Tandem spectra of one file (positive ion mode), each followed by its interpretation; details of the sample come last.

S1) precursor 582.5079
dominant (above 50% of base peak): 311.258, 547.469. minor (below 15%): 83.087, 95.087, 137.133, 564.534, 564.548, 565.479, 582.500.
Head-group and chain ions give diacylglycerol: DG 16:1_16:1, C35H64O5, [M+NH4]+. Eluted at 10.9 min.
Peaks:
311.258 C19H35O3+

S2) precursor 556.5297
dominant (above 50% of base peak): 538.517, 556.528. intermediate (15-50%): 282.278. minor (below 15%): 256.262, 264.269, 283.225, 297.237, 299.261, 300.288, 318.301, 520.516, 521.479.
Ion formula C34H70NO4+; adduct and structure open. (p = 1.00). Eluted at 11.0 min.
Peaks:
264.269 C18H34N+
282.278 C18H36NO+
299.261 C18H35O3+
318.301 C18H40NO3+
538.517 C34H68NO3+ loss of H2O
556.528 precursor

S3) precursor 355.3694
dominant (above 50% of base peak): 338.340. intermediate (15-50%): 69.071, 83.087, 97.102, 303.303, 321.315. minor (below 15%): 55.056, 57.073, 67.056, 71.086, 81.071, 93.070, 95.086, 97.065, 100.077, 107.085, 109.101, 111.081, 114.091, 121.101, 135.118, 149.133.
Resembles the [M+H]+ spectrum of FA 22:1 amide (m/z 338.3417); the precursor differs by +H3N. 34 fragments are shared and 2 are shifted. Ion formula C22H47N2O+. Reads as ammonia added, most simply the ammonium adduct of the same compound. Treat the relationship as a lead only. Eluted at 9.8 min.
Peaks:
69.071 C5H9+
71.086 C5H11+
81.071 C6H9+
83.087 C6H11+
93.070 C7H9+
95.086 C7H11+
97.065 C6H9O+
97.102 C7H13+
100.077 C5H10NO+
107.085 C8H11+
109.101 C8H13+
111.081 C7H11O+
114.091 C6H12NO+
121.101 C9H13+
135.118 C10H15+
149.133 C11H17+
338.340 C22H44NO+ loss of NH3

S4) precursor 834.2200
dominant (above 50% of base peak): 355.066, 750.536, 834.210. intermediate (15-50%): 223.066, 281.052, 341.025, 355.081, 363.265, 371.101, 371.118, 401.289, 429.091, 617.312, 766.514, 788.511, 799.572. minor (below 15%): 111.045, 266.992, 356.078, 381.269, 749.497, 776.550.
No annotation. Eluted at 10.7 min.

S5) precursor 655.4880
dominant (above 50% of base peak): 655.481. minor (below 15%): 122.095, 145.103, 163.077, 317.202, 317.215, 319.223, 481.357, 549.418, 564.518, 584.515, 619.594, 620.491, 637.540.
No annotation. Eluted at 10.2 min.

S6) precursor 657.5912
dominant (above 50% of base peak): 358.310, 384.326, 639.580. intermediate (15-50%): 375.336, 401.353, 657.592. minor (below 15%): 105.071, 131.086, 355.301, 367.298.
Tentative composition C42H77N2O3+. (p = 0.85). Eluted at 10.1 min.
Peaks:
105.071 C8H9+
355.301 C25H39O+
358.310 C24H40NO+
375.336 C24H43N2O+
384.326 C26H42NO+
401.353 C26H45N2O+
639.580 C42H75N2O2+ loss of H2O
657.592 precursor

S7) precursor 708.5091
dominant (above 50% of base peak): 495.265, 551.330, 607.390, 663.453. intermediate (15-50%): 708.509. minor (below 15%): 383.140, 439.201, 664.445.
No confident match or formula. Eluted at 10.9 min.

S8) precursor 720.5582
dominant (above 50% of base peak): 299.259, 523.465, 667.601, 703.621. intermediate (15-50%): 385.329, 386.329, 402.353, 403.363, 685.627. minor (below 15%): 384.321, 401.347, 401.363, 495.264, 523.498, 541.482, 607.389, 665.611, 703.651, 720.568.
Level 4: C39H78NO10+. Eluted at 10.9 min.
Peaks:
299.259 C18H35O3+
386.329 C22H44NO4+
401.363 C24H49O4+
541.482 C33H65O5+
720.568 precursor

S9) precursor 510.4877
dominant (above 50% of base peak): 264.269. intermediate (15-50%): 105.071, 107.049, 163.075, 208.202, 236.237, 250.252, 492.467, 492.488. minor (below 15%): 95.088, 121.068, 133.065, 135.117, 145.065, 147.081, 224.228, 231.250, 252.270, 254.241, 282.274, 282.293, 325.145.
Likely formula C32H63NO3 ([M+H]+, ion C32H64NO3+). Class: Sphingolipids. (p = 0.94). Eluted at 10.8 min.
Peaks:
105.071 C8H9+
107.049 C7H7O+
133.065 C9H9O+
135.117 C10H15+
147.081 C10H11O+
236.237 C16H30N+
250.252 C17H32N+
252.270 C17H34N+
264.269 C18H34N+

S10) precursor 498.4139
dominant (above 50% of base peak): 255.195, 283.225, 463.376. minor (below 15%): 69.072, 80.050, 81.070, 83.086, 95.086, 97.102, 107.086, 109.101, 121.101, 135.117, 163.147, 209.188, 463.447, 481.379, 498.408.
Lipid: DG 12:1_14:1 (C29H52O5, [M+NH4]+). Eluted at 9.8 min.
Peaks:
81.070 C6H9+
83.086 C6H11+
95.086 C7H11+
97.102 C7H13+
109.101 C8H13+
121.101 C9H13+
255.195 C15H27O3+
463.376 C29H51O4+ loss of H2O + NH3

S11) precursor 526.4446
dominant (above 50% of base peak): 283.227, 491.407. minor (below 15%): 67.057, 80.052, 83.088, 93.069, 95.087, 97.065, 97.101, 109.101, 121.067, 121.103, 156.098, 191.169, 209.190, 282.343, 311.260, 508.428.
[M+NH4]+ of DG 14:1_14:1, C31H56O5 (rule-based lipid annotation). Eluted at 10.1 min.
Peaks:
95.087 C7H11+
97.065 C6H9O+
97.101 C7H13+
109.101 C8H13+
121.103 C9H13+
283.227 C17H31O3+
311.260 C19H35O3+
491.407 C31H55O4+ loss of H2O + NH3

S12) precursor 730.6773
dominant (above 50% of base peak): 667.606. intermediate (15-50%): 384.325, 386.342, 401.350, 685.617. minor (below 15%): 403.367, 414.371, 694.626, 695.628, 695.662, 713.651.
Unassigned. Eluted at 11.1 min.

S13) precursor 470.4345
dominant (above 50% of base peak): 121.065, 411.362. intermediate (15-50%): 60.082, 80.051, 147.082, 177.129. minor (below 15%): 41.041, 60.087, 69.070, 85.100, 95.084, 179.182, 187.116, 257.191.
Level 4: C32H55NO | [M+H]+. Eluted at 10.4 min.
Peaks:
60.082 C3H10N+
69.070 C5H9+
80.051 C5H6N+
85.100 C6H13+
121.065 C8H9O+
147.082 C10H11O+
177.129 C12H17O+
257.191 C18H25O+
411.362 C29H47O+ loss of C3H9N

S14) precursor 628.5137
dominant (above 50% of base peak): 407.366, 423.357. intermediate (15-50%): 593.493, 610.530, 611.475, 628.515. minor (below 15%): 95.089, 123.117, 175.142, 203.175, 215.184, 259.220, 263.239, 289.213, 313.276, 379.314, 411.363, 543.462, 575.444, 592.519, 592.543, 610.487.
No annotation. Eluted at 9.7 min.

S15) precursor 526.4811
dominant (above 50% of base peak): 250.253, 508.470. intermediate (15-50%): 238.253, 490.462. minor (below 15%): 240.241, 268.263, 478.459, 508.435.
Ion formula C32H64NO4+; adduct and structure open. (p = 1.00). Eluted at 10.4 min.
Peaks:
238.253 C16H32N+
250.253 C17H32N+
268.263 C17H34NO+
478.459 C31H60NO2+ loss of CH4O2
490.462 C32H60NO2+ loss of 2 H2O
508.470 C32H62NO3+ loss of H2O

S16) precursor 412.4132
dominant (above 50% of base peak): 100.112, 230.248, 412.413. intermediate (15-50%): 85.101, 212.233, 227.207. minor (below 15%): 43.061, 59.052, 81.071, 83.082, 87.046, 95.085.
Likely formula C26H53NO2 ([M+H]+, ion C26H54NO2+). (p = 0.95). Eluted at 10.2 min.
Peaks:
81.071 C6H9+
85.101 C6H13+
95.085 C7H11+
100.112 C6H14N+
230.248 C14H32NO+
412.413 precursor
Chance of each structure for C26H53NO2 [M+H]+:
N-dodecyl-N-(2-hydroxyethyl)dodecanamide, CCCCCCCCCCCCN(CCO)C(=O)CCCCCCCCCCC: 0.51
CCCCCCCCCCCC(=O)NCCCCCCCCCCCCCCO (in silico): 0.03
other: 0.46

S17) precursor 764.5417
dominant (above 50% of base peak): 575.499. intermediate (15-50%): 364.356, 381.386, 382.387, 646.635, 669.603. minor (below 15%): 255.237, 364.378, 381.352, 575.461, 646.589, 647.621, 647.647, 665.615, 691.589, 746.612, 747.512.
Fragments are those of a phosphatidylglycerol (or its isomer BMP). Mass fits PG 34:2, C40H75O10P, as [M+NH4]+. Eluted at 11.3 min.
Peaks:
364.356 C24H46NO+
381.352 C28H45+

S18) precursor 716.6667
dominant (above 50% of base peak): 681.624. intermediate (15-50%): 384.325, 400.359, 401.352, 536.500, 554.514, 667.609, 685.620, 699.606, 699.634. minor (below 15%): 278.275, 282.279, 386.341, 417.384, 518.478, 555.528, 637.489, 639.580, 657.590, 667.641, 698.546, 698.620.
Unknown. Eluted at 10.7 min.

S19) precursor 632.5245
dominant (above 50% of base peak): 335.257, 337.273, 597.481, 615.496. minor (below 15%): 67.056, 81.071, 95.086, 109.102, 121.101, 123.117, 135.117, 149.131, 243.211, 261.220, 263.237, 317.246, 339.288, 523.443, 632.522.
Ion formula C39H70NO5+; adduct and structure open. (p = 1.00). Eluted at 10.7 min.
Peaks:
81.071 C6H9+
95.086 C7H11+
109.102 C8H13+
121.101 C9H13+
243.211 C18H27+
263.237 C18H31O+
335.257 C21H35O3+
337.273 C21H37O3+
615.496 C39H67O5+ loss of NH3
632.522 precursor

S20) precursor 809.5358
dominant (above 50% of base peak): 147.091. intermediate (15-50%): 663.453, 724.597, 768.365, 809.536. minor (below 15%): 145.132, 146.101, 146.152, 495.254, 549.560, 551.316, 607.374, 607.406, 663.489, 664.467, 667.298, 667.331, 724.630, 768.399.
Unknown. Eluted at 10.9 min.

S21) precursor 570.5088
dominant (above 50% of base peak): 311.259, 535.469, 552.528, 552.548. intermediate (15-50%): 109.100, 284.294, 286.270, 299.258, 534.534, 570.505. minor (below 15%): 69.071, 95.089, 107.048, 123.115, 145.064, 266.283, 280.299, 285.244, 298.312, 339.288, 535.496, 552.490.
diacylglycerol; DG 15:0_16:1; C34H64O5; [M+NH4]+. Eluted at 11.2 min.
Peaks:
69.071 C5H9+
109.100 C8H13+
145.064 C10H9O+
266.283 C18H36N+
280.299 C19H38N+
284.294 C18H38NO+
285.244 C17H33O3+
298.312 C19H40NO+
299.258 C18H35O3+
311.259 C19H35O3+
339.288 C21H39O3+
570.505 precursor

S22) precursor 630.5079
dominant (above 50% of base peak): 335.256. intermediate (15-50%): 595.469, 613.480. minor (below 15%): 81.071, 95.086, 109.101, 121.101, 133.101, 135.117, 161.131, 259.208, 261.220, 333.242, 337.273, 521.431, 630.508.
Lipid: DG 18:3_18:3 (C39H64O5, [M+NH4]+). Eluted at 10.4 min.
Peaks:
81.071 C6H9+
95.086 C7H11+
333.242 C21H33O3+
335.256 C21H35O3+
337.273 C21H37O3+
595.469 C39H63O4+ loss of H2O + NH3
613.480 C39H65O5+ loss of NH3
630.508 precursor

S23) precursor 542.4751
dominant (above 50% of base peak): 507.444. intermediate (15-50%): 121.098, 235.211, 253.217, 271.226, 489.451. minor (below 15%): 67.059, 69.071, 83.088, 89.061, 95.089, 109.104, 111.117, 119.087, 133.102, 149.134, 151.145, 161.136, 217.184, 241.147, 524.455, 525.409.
Likely formula C32H60O5 ([M+NH4]+, ion C32H64NO5+). (p = 0.95). Eluted at 9.7 min.
Peaks:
69.071 C5H9+
111.117 C8H15+
119.087 C9H11+
133.102 C10H13+
149.134 C11H17+
217.184 C15H23N+•
253.217 C16H29O2+
271.226 C16H31O3+
489.451 C29H61O5+ loss of C3H3N
507.444 C32H59O4+ loss of H2O + NH3

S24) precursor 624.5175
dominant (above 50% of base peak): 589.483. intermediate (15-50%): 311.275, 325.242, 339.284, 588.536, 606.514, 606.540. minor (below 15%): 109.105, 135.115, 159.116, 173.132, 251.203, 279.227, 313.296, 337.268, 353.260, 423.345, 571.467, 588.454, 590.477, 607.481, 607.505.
Ion formula C37H70NO6+; adduct and structure open. (p = 0.92). Eluted at 10.0 min.
Peaks:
159.116 C12H15+
173.132 C13H17+
251.203 C16H27O2+
311.275 C23H35+
325.242 C22H31NO+•
423.345 C26H47O4+
589.483 C37H65O5+ loss of H2O + NH3
590.477 C36H64NO5+ loss of CH6O
606.514 C37H68NO5+ loss of H2O

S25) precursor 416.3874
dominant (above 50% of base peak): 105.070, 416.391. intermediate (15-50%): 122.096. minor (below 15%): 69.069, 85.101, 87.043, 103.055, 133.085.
Likely formula C28H49NO ([M+H]+, ion C28H50NO+). (p = 0.97). Eluted at 10.2 min.
Peaks:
69.069 C5H9+
85.101 C6H13+
103.055 C8H7+
105.070 C8H9+
122.096 C8H12N+
416.391 precursor
Chance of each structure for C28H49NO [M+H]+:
CCCCCCCCCCCCCCCCCCCC(=O)NCCc1ccccc1 (in silico): 0.17
other: 0.83

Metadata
Source given for the study: unidentified soil organisms
Mass spectrometer: TripleTOF 5600
This injection: material: soil; method: positive mode, TripleTOF 5600
Dataset: Nitrogen deposition soil samples
Tags: untargeted soil metabolomics
